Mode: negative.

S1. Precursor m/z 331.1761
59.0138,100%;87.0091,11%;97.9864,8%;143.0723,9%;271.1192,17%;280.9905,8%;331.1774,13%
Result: Composition C16H27O7-; not identified further. Estimated probability 0.98. RT 16.1 min. Collision energy 30.

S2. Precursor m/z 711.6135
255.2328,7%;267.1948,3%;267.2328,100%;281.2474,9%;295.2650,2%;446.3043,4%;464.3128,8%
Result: No confident match or formula. RT 16.1 min. Collision energy 30.

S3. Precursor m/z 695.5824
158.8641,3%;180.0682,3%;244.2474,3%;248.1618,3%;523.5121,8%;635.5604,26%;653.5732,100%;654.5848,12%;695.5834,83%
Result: Composition C42H79O7-; not identified further. Estimated probability 0.99. RT 16.1 min. Collision energy 30.

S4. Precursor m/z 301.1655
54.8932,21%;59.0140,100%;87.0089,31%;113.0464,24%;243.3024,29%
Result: Composition C15H25O6-; not identified further. Estimated probability 0.95. RT 16.1 min. Collision energy 30.

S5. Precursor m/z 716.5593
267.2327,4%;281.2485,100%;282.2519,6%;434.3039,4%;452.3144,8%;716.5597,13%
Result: Ion C40H79NO7P-, likely [M-H]- of C40H80NO7P; structure open. Estimated probability 0.98. RT 16.1 min. Collision energy 30.

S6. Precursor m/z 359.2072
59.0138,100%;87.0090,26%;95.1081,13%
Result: Composition C18H31O7-; not identified further. Estimated probability 0.91. RT 16.0 min. Collision energy 30.

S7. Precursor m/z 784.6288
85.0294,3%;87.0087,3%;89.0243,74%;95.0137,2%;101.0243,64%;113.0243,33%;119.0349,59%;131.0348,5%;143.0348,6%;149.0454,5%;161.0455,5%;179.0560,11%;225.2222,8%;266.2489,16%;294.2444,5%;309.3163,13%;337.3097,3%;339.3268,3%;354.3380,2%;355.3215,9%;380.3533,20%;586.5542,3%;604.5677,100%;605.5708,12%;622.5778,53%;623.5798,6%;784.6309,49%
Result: Lipid HexCer 39:1;O3 (C45H87NO9, [M-H]-); chains and positions are not fixed. Estimated probability 0.92. RT 16.1 min. Collision energy 30.

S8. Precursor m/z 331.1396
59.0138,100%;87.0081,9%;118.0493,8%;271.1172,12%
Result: Composition C15H23O8-; not identified further. Estimated probability 0.99. RT 16.1 min. Collision energy 30.

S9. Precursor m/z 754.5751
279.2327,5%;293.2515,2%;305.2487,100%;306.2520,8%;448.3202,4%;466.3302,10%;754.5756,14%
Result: Ion C43H81NO7P-, likely [M-H]- of C43H82NO7P; structure open. Estimated probability 0.99. RT 16.1 min. Collision energy 30.

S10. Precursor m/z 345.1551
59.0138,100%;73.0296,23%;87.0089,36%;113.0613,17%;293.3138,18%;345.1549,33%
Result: Composition C16H25O8-; not identified further. Estimated probability 0.99. RT 16.1 min. Collision energy 30.

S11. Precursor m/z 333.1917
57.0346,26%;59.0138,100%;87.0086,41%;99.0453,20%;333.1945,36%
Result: Composition C16H29O7-; not identified further. Another ion of the same compound would help confirm this. Estimated probability 0.94. RT 16.0 min. Collision energy 30.

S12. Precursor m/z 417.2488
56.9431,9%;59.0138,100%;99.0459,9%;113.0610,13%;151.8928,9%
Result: Composition C21H37O8-; not identified further. Estimated probability 0.95. RT 16.0 min. Collision energy 30.

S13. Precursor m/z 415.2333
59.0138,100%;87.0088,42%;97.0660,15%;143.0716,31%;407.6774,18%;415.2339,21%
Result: Composition C21H35O8-; not identified further. Estimated probability 0.98. RT 16.0 min. Collision energy 30.

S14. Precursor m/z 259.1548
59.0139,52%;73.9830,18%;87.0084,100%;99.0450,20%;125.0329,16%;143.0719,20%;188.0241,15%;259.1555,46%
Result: Composition C13H23O5-; not identified further. Estimated probability 1.00. RT 16.1 min. Collision energy 30.

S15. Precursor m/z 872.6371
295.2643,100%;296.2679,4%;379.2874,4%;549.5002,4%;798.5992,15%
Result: [M+CH3COO]- of PC 19:1_19:1, C46H88NO8P (rule-based lipid annotation). RT 16.1 min. Collision energy 30.

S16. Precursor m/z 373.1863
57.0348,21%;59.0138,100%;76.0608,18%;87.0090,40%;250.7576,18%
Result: Composition C18H29O8-; not identified further. Estimated probability 0.97. RT 16.1 min. Collision energy 30.

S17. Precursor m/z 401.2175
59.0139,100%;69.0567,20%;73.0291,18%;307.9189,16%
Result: Composition C20H33O8-; not identified further. Estimated probability 1.00. RT 16.1 min. Collision energy 30.

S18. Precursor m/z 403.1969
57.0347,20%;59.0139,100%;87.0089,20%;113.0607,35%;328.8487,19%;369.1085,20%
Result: Composition C19H31O9-; not identified further. Estimated probability 0.96. RT 16.1 min. Collision energy 30.

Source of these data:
Mass spectrometer: Thermo Orbitrap ID-X Tribrid
Study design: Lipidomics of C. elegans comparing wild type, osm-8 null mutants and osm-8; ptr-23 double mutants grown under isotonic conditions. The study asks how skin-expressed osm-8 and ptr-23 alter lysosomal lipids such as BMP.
Run type: pooled QC
Method: negative mode lipidomics, C18
Sample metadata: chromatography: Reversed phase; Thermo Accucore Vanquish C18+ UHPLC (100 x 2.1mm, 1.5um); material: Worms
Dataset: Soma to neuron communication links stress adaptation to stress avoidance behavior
